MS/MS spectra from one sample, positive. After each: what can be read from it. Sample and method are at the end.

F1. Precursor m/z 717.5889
- Large, over 50%: 184.0734
- Medium, 15 to 50%: 575.5040
- Small, up to 15%: 655.5086, 583.2950, 579.5419 [C36H71N2O3+], 578.5259 [C33H73NO4P+], 578.3127, 577.5151, 576.4974, 560.4973, 508.5571, 479.2881, 372.2154, 354.9554, 308.8881, 257.2439, 256.9730, 215.1275, 214.2538 [C14H32N+], 214.2159 [C13H28NO+], 213.1095, 210.1218, 208.1096 [C8H19NO3P+], 182.1229, 180.1162, 165.1136, 165.0804, 163.1476 [C12H19+], 145.9952, 139.0472, 139.0273 [C2H8N2O3P+], 125.0717, 125.0006 [C2H6O4P+], 120.9643, 85.0953, 82.0749
Best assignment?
sphingomyelin; SM 35:1;O2; C40H81N2O6P; [M+H]+. tR 790 s.

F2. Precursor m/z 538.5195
- Large, over 50%: 264.2691 [C18H34N+]
- Medium, 15 to 50%: 282.2805 [C18H36NO+], 265.2703
- Small, up to 15%: 536.6102, 536.5630, 522.6947, 521.5092, 520.5745, 520.5110 [C34H66NO2+], 495.2780, 492.5038, 477.3280, 366.3649, 359.3398, 341.2364, 331.1566, 316.3213 [C19H42NO2+], 298.1806, 282.3126, 281.1181, 269.1140, 258.2719, 256.2569, 252.2661, 243.9751, 216.9715, 216.0706, 210.8546, 203.1444, 185.1079, 153.8220, 123.0614, 121.1023, 118.0936, 114.0928, 102.0898
Annotation?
Cer 18:1;O2/16:0, C34H67NO3, [M+H]+; ceramide by its class-specific fragments. tR 561 s.

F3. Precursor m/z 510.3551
- Large, over 50%: 369.3344 [C23H45O3+]
- Medium, 15 to 50%: 371.3368, 370.3402, 339.3568, 315.3215, 270.3103, 225.9757, 174.1484 [C9H20NO2+], 98.9804
- Small, up to 15%: 507.4146, 507.3638, 449.3006 [C23H46O6P+], 440.3123 [C21H47NO6P+], 369.3904, 354.6632, 338.3391 [C22H44NO+], 315.1980, 300.1433, 296.2986, 295.3072, 293.2101, 291.2290, 256.2756, 255.2368, 254.2885, 241.2192, 210.0929, 184.0652, 162.1310, 153.1642 [C11H21+], 139.1456, 139.0495, 125.0917, 124.9989, 99.1110, 85.0990
What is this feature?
[M+H]+ of LPE 20:0, C25H52NO7P (rule-based lipid annotation). Branching and the place of the chain on the backbone are not determined. tR 490 s.

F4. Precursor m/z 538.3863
- Large, over 50%: 397.3665 [C25H49O3+]
- Medium, 15 to 50%: 398.3680, 264.2651
- Small, up to 15%: 535.3156, 478.5217, 458.2856, 423.8875, 420.3221 [C22H47NO4P+], 399.3738, 369.3174, 366.3625, 366.2676, 300.3117, 298.3170, 282.2864, 280.2672, 265.2715, 263.8790, 258.2776 [C16H36NO+], 257.2467 [C16H33O2+], 254.2807, 249.1464, 225.0053, 220.1064, 194.1122, 173.0194, 169.0782, 169.0472, 151.1118 [C10H15O+], 149.1317 [C11H17+], 140.0713 [C7H10NO2+], 131.0344 [C5H7O4+], 127.1453, 123.1184, 109.0990, 95.0820
Identity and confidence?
lysophosphatidylethanolamine; LPE 22:0; C27H56NO7P; [M+H]+. Branching and the place of the chain on the backbone are not determined. tR 529 s.

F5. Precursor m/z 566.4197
- Large, over 50%: 425.4001 [C27H53O3+]
- Medium, 15 to 50%: 564.5200, 427.3994, 426.4032, 394.3968, 267.1709 [C12H28O4P+], 266.1387 [C14H20NO4+], 216.0567, 169.0969, 135.1166 [C10H15+], 133.1017 [C10H13+], 123.1122, 107.0839, 101.0695
- Small, up to 15%: 563.8588, 548.4456, 333.3598, 311.3075, 283.2153, 282.3172, 264.2773, 262.2518 [C18H32N+], 251.2035, 248.1317, 217.1532, 209.1351, 197.0848, 170.1013, 167.0943 [C9H13NO2+•], 159.1157 [C12H15+], 153.1645 [C11H21+], 123.0836, 119.0851 [C9H11+], 115.0461, 99.0815, 97.0755
Best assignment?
LPE 24:0, C29H60NO7P, [M+H]+; lysophosphatidylethanolamine by its class-specific fragments. The spectrum gives chain length, not branching or attachment site. tR 590 s.

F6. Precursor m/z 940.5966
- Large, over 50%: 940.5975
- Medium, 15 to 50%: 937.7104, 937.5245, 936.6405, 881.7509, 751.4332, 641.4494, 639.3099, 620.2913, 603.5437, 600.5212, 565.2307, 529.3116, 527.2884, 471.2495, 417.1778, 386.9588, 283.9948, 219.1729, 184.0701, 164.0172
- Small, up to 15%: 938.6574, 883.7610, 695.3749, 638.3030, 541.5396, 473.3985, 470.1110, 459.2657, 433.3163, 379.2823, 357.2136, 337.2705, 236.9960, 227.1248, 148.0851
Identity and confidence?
No annotation. tR 617 s.

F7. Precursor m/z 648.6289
- Large, over 50%: 264.2689 [C18H34N+]
- Medium, 15 to 50%: 282.2778 [C18H36NO+], 265.2723, 252.2654
- Small, up to 15%: 646.5467, 645.5444, 634.6204, 631.6154, 630.6212 [C42H80NO2+], 616.5912, 613.6080, 612.6057, 611.5516, 600.6271, 509.4815, 509.4456, 500.4495, 495.4106, 464.0324, 410.3978, 370.3667 [C23H48NO2+], 339.2760, 331.3410, 306.1415, 283.2796, 251.2537, 211.2053, 166.0961, 144.1112, 124.0845, 121.1000 [C9H13+], 109.0994, 98.0945, 96.0830, 93.0738, 81.0697 [C6H9+]
What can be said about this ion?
Head-group and chain ions give ceramide: Cer 18:1;O2/24:1, C42H81NO3, [M+H]+. Double-bond positions are not determined. tR 754 s.

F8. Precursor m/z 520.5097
- Large, over 50%: 264.2687 [C18H34N+]
- Medium, 15 to 50%: 265.2713
- Small, up to 15%: 520.5074 [C34H66NO2+ precursor], 518.5406, 506.5653, 501.3575, 460.4833, 418.3493, 401.8615, 305.2486, 298.2769, 284.3270, 284.2976, 282.3083, 282.2784 [C18H36NO+], 280.2590, 271.1419, 266.2774, 264.2223, 256.2622 [C16H34NO+], 252.2664, 247.2370, 240.2882, 210.2230, 209.1522, 181.0842, 163.1504, 161.1321, 139.1459, 109.0995, 107.0912, 96.0792, 86.0203, 84.0133, 82.0609, 81.0696
Best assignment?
The ion is C34H66NO2+. Class: Sphingolipids. (p = 1.00). tR 780 s.

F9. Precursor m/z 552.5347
- Large, over 50%: 264.2688 [C18H34N+]
- Medium, 15 to 50%: 550.6244, 282.2787 [C18H36NO+], 265.2694, 252.2673 [C17H34N+]
- Small, up to 15%: 550.5452, 549.3719, 536.3991, 535.5281, 534.5204, 493.5526, 489.4821, 422.4656, 421.9346, 321.1659, 311.2995, 296.3001, 291.1582, 283.3236, 283.2813, 282.3163 [C19H40N+], 279.2865, 278.2824 [C19H36N+], 266.2786, 264.3057, 263.2375 [C18H31O+], 253.2698, 251.2661, 250.2492, 211.1664, 169.2027, 163.0742, 151.1098, 109.1202, 101.0696, 80.0490
Identity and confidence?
Fragments are those of a ceramide. Mass fits Cer 18:1;O2/17:0, C35H69NO3, as [M+H]+. tR 629 s.

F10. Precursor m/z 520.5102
- Large, over 50%: 264.2690 [C18H34N+]
- Medium, 15 to 50%: 270.3121
- Small, up to 15%: 518.5244, 518.4683, 517.4595, 482.5107, 482.2793, 476.3520, 464.5163 [C32H66N+], 429.2469, 347.1981, 317.3128, 308.2917, 294.1954, 280.1960, 265.2746, 265.2510 [C18H33O+], 265.2187, 264.3145, 257.2605, 256.2763, 253.2652, 253.1008, 252.2693 [C17H34N+], 242.2800, 225.2180, 200.1976, 182.9643, 171.0698, 152.0718, 149.0279, 125.0892, 122.1042, 113.1014, 110.0672, 103.0745 [C5H11O2+]
What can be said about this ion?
Lipid: Cer 18:1;O2/16:0 (C34H67NO3, [M+H-H2O]+). tR 775 s.

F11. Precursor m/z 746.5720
- Large, over 50%: 605.5527 [C39H73O4+]
- Medium, 15 to 50%: 606.5510, 564.5354 [C36H70NO3+], 546.5267 [C36H68NO2+], 282.2809, 265.2636, 264.2690 [C18H34N+], 184.0725
- Small, up to 15%: 744.8278, 743.6684, 726.6027, 689.5001, 607.5626 [C39H75O4+], 602.5301 [C35H73NO4P+], 565.5983, 565.5397, 548.5294, 547.5314, 534.5264 [C35H68NO2+], 395.2589 [C26H35O3+], 341.2999, 340.3030, 308.2917, 301.2959, 293.2556, 279.2356, 252.2679 [C17H34N+], 249.1446, 247.2501, 208.2079, 195.1588, 173.0229, 167.0998, 138.0650, 124.0915, 124.0184
What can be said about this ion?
The ion is C41H81NO8P+. Class: Glycerophospholipids. (p = 0.94). tR 721 s.

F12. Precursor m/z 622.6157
- Large, over 50%: 264.2693 [C18H34N+]
- Medium, 15 to 50%: 282.2784 [C18H36NO+]
- Small, up to 15%: 619.6068, 605.6066, 604.6052 [C40H78NO2+], 586.6185, 586.5848, 538.6097, 536.5286, 523.6137, 508.5630, 340.3612, 338.3362, 307.3082, 301.1333, 298.2393 [C17H32NO3+], 286.3048, 283.2790, 282.3202, 280.2925, 266.2661, 265.2759, 264.8659, 264.3026, 262.8091, 252.2650, 236.2382 [C16H30N+], 235.8289, 225.2418, 222.2031, 203.2126, 193.1165, 163.1505, 124.0869, 113.1310, 101.0722
What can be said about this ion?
ceramide; Cer 18:1;O2/22:0; C40H79NO3; [M+H]+. Double-bond positions are not determined. tR 769 s.

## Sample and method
Organism listed for the study: Pseudomonas aeruginosa group
Mass spectrometer: maXis
Study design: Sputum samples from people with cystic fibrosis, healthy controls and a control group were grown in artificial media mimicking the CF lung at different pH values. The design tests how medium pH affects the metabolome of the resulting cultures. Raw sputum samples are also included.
Setting: pH 6
Material: sputum culture in artificial CF medium
Title: WinCF pH Experiments
